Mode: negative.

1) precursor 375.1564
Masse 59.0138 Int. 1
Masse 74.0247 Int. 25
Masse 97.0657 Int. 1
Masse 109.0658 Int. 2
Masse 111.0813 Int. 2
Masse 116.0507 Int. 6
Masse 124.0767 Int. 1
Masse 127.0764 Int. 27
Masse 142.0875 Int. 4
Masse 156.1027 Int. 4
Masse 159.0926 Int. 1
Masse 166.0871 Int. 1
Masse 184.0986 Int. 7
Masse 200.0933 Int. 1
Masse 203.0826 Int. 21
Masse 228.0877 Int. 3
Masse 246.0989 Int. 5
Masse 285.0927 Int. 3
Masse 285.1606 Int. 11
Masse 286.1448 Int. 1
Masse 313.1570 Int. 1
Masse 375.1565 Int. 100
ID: Tentative composition C19H23N2O6-. Likely class: Carboxylic acids and derivatives. Confidence 0.85. Collision energy 27.5.
Annotated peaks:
  375.1565 = precursor
  313.1570 = C18H21N2O3- (CH2O3 lost)
  286.1448 = C17H20NO3- (C2H3NO3 lost)
  285.1606 = C17H21N2O2- (C2H2O4 lost)
  246.0989 = C10H16NO6- (C9H7N lost)
  228.0877 = C10H14NO5- (C9H9NO lost)
  203.0826 = C11H11N2O2- (C8H12O4 lost)
  200.0933 = C9H14NO4- (C10H9NO2 lost)
  184.0986 = C9H14NO3- (C10H9NO3 lost)
  166.0871 = C9H12NO2-
  159.0926 = C10H11N2-
  156.1027 = C8H14NO2-
  142.0875 = C7H12NO2-
  127.0764 = C7H11O2-
  124.0767 = C7H10NO-
  116.0507 = C8H6N-
  111.0813 = C7H11O-
  109.0658 = C7H9O-
  97.0657 = C6H9O-
  74.0247 = C2H4NO2-
  59.0138 = C2H3O2-

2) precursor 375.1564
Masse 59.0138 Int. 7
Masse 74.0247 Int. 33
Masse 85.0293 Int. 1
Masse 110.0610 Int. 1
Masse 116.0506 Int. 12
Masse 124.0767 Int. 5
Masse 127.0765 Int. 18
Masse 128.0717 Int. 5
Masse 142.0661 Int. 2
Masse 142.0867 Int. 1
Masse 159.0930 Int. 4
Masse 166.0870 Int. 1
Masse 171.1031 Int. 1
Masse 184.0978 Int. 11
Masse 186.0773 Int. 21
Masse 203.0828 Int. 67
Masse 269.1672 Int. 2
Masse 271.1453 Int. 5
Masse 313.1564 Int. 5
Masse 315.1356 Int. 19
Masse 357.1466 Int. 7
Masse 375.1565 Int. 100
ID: Composition C19H23N2O6-; not identified further. Likely class: Carboxylic acids and derivatives. Confidence 1.00. Collision energy 27.5.
Annotated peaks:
  375.1565 = precursor
  357.1466 = C19H21N2O5- (H2O lost)
  315.1356 = C17H19N2O4- (C2H4O2 lost)
  313.1564 = C18H21N2O3- (CH2O3 lost)
  271.1453 = C16H19N2O2- (C3H4O4 lost)
  203.0828 = C11H11N2O2- (C8H12O4 lost)
  186.0773 = C8H12NO4- (C11H11NO2 lost)
  184.0978 = C9H14NO3- (C10H9NO3 lost)
  159.0930 = C10H11N2-
  128.0717 = C6H10NO2-
  127.0765 = C7H11O2-
  124.0767 = C7H10NO-
  116.0506 = C8H6N-
  74.0247 = C2H4NO2-
  59.0138 = C2H3O2-

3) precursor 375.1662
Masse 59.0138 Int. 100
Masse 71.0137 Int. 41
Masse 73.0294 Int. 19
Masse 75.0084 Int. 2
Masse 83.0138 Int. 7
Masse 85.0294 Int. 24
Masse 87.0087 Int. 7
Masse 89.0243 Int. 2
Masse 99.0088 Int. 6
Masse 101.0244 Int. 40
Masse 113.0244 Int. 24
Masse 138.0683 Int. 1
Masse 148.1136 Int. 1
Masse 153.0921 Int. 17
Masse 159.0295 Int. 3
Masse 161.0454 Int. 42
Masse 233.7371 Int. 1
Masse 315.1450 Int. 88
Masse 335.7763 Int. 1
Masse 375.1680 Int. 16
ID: Composition C17H27O9-; not identified further. Confidence 1.00. Collision energy 27.5.
Annotated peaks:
  375.1680 = precursor
  315.1450 = C15H23O7- (C2H4O2 lost)
  161.0454 = C6H9O5-
  153.0921 = C9H13O2-
  113.0244 = C5H5O3-
  101.0244 = C4H5O3-
  99.0088 = C4H3O3-
  87.0087 = C3H3O3-
  85.0294 = C4H5O2-
  83.0138 = C4H3O2-
  73.0294 = C3H5O2-
  71.0137 = C3H3O2-
  59.0138 = C2H3O2-

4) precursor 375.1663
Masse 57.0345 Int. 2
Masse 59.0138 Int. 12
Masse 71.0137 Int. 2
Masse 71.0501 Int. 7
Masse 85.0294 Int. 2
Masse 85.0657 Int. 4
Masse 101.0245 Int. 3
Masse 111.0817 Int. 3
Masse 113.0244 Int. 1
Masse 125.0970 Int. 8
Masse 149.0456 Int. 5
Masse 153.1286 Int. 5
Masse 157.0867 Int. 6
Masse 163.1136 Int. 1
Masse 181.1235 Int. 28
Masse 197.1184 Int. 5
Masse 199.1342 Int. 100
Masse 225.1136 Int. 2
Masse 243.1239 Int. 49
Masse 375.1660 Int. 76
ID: Likely formula C17H28O9 ([M-H]-, ion C17H27O9-). Confidence 0.98. Collision energy 27.5.
Annotated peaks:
  375.1660 = precursor
  243.1239 = C12H19O5- (C5H8O4 lost)
  199.1342 = C11H19O3- (C6H8O6 lost)
  197.1184 = C11H17O3- (C6H10O6 lost)
  181.1235 = C11H17O2- (C6H10O7 lost)
  157.0867 = C8H13O3-
  153.1286 = C10H17O-
  149.0456 = C5H9O5-
  125.0970 = C8H13O-
  85.0657 = C5H9O-
  71.0501 = C4H7O-
  59.0138 = C2H3O2-

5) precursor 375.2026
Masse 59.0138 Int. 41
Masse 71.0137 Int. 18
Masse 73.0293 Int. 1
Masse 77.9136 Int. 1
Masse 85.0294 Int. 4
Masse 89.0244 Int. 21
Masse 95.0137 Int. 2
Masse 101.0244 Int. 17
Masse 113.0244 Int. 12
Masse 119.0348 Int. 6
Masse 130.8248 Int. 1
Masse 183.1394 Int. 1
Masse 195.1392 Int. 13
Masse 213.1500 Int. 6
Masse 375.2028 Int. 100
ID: Composition C18H31O8-; not identified further. Confidence 1.00. Collision energy 27.5.
Annotated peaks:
  375.2028 = precursor
  213.1500 = C12H21O3- (C6H10O5 lost)
  195.1392 = C12H19O2- (C6H12O6 lost)
  119.0348 = C4H7O4-
  113.0244 = C5H5O3-
  101.0244 = C4H5O3-
  89.0244 = C3H5O3-
  85.0294 = C4H5O2-
  71.0137 = C3H3O2-
  59.0138 = C2H3O2-

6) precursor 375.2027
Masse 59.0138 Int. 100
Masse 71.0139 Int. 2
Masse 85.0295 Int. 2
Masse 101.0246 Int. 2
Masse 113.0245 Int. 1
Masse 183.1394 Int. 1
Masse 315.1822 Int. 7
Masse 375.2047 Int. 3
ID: Composition C18H31O8-; not identified further. Confidence 1.00. Collision energy 27.5.
Annotated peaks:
  375.2047 = precursor
  315.1822 = C16H27O6- (C2H4O2 lost)
  59.0138 = C2H3O2-

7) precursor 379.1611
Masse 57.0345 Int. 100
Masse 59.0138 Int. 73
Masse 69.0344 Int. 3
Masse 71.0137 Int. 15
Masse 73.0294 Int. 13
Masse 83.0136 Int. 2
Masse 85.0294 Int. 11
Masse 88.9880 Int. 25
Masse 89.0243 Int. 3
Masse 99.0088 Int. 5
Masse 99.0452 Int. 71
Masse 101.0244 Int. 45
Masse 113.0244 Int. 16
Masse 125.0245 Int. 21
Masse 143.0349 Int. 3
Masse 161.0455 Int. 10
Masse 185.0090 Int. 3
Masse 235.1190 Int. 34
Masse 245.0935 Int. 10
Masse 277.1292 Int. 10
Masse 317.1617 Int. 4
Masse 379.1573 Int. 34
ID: Likely formula C16H28O10 ([M-H]-, ion C16H27O10-). Likely class: Saccharolipids. Confidence 0.99. Collision energy 27.5.
Annotated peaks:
  379.1573 = precursor
  317.1617 = C15H25O7- (CH2O3 lost)
  277.1292 = C12H21O7- (C4H6O3 lost)
  235.1190 = C10H19O6- (C6H8O4 lost)
  161.0455 = C6H9O5-
  125.0245 = C6H5O3-
  113.0244 = C5H5O3-
  101.0244 = C4H5O3-
  99.0452 = C5H7O2-
  99.0088 = C4H3O3-
  88.9880 = C2HO4-
  85.0294 = C4H5O2-
  73.0294 = C3H5O2-
  71.0137 = C3H3O2-
  59.0138 = C2H3O2-
  57.0345 = C3H5O-
Chance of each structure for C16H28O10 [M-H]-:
  CCC(C)OC1OC(COC(=O)CC(C)(O)CC(=O)O)C(O)C(O)C1O (in silico), p=0.12
  CC(C)COC1OC(COC(=O)CC(C)(O)CC(=O)O)C(O)C(O)C1O (in silico), p=0.05
  something else, p=0.83

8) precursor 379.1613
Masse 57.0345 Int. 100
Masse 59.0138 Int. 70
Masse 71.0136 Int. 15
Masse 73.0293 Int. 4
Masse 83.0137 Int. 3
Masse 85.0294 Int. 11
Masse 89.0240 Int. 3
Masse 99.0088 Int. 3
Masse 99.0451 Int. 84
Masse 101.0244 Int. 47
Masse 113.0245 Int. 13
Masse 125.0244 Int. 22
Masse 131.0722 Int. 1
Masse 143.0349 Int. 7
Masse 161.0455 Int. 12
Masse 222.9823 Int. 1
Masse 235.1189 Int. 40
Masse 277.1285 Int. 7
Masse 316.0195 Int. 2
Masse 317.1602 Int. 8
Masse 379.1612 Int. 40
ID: Composition C16H27O10-; not identified further. Likely class: Saccharolipids. Confidence 1.00. Collision energy 27.5.
Annotated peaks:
  379.1612 = precursor
  317.1602 = C15H25O7- (CH2O3 lost)
  235.1189 = C10H19O6- (C6H8O4 lost)
  161.0455 = C6H9O5-
  143.0349 = C6H7O4-
  125.0244 = C6H5O3-
  113.0245 = C5H5O3-
  101.0244 = C4H5O3-
  99.0451 = C5H7O2-
  85.0294 = C4H5O2-
  71.0136 = C3H3O2-
  59.0138 = C2H3O2-
  57.0345 = C3H5O-

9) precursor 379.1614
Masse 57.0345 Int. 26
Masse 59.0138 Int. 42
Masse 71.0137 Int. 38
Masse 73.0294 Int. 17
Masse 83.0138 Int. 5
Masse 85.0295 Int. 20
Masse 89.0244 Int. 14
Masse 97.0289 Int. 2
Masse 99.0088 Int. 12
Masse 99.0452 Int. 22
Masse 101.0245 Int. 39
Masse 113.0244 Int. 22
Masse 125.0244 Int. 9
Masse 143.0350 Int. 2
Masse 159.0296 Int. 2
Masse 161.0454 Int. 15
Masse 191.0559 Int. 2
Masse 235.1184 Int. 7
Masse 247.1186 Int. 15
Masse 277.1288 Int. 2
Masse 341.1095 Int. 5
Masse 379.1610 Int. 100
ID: Composition C16H27O10-; not identified further. Likely class: Saccharolipids. Confidence 1.00. Collision energy 27.5.
Annotated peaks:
  379.1610 = precursor
  277.1288 = C12H21O7- (C4H6O3 lost)
  247.1186 = C11H19O6- (C5H8O4 lost)
  235.1184 = C10H19O6- (C6H8O4 lost)
  191.0559 = C7H11O6- (C9H16O4 lost)
  161.0454 = C6H9O5-
  159.0296 = C6H7O5-
  143.0350 = C6H7O4-
  125.0244 = C6H5O3-
  113.0244 = C5H5O3-
  101.0245 = C4H5O3-
  99.0452 = C5H7O2-
  99.0088 = C4H3O3-
  89.0244 = C3H5O3-
  85.0295 = C4H5O2-
  83.0138 = C4H3O2-
  73.0294 = C3H5O2-
  71.0137 = C3H3O2-
  59.0138 = C2H3O2-
  57.0345 = C3H5O-

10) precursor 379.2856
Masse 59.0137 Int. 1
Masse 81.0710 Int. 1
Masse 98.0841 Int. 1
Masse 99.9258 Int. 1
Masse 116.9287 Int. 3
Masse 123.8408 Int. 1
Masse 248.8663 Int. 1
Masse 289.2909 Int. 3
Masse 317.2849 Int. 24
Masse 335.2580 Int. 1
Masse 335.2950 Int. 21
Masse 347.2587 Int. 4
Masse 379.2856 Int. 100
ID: Likely formula C23H40O4 ([M-H]-, ion C23H39O4-). Confidence 0.97. Collision energy 27.5.
Annotated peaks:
  379.2856 = precursor
  347.2587 = C22H35O3- (CH4O lost)
  335.2950 = C22H39O2- (CO2 lost)
  317.2849 = C22H37O- (CH2O3 lost)
  289.2909 = C21H37- (C2H2O4 lost)
Chance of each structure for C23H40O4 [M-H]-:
  CCCCCCCCCCCC1(C(=O)O)CC=CCC1(CC(C)C)C(=O)O, p=0.07
  CC(C)CCCCCCCCC1(C(=O)O)CC=CCC1(CC(C)C)C(=O)O, p=0.07
  1-methyl-2-tetradecylcyclohex-4-ene-1,2-dicarboxylic acid, CCCCCCCCCCCCCCC1(C(=O)O)CC=CCC1(C)C(=O)O, p=0.05
  1-butyl-2-undecylcyclohex-4-ene-1,2-dicarboxylic acid, CCCCCCCCCCCC1(C(=O)O)CC=CCC1(CCCC)C(=O)O, p=0.03
  something else, p=0.78

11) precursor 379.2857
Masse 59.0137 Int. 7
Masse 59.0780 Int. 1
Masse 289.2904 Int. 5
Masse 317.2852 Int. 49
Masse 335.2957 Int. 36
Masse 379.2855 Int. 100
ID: Likely formula C23H40O4 ([M-H]-, ion C23H39O4-). Confidence 0.99. Collision energy 27.5.
Annotated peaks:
  379.2855 = precursor
  335.2957 = C22H39O2- (CO2 lost)
  317.2852 = C22H37O- (CH2O3 lost)
  289.2904 = C21H37- (C2H2O4 lost)
  59.0137 = C2H3O2-
Chance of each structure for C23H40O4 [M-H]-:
  CCCCCCCCCCCC1(C(=O)O)CC=CCC1(CC(C)C)C(=O)O, p=0.07
  CC(C)CCCCCCCCC1(C(=O)O)CC=CCC1(CC(C)C)C(=O)O, p=0.07
  1-methyl-2-tetradecylcyclohex-4-ene-1,2-dicarboxylic acid, CCCCCCCCCCCCCCC1(C(=O)O)CC=CCC1(C)C(=O)O, p=0.05
  1-butyl-2-undecylcyclohex-4-ene-1,2-dicarboxylic acid, CCCCCCCCCCCC1(C(=O)O)CC=CCC1(CCCC)C(=O)O, p=0.03
  something else, p=0.78

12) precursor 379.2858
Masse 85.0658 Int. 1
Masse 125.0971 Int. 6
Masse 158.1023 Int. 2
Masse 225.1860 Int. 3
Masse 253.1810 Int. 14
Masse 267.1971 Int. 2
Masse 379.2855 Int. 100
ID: Composition C23H39O4-; not identified further. Confidence 0.92. Collision energy 27.5.
Annotated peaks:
  379.2855 = precursor
  267.1971 = C16H27O3- (C7H12O lost)
  253.1810 = C15H25O3- (C8H14O lost)
  225.1860 = C14H25O2- (C9H14O2 lost)
  125.0971 = C8H13O-
  85.0658 = C5H9O-

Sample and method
Organism listed for the study: Astragalus membranaceus
Instrument: Q Exactive
Data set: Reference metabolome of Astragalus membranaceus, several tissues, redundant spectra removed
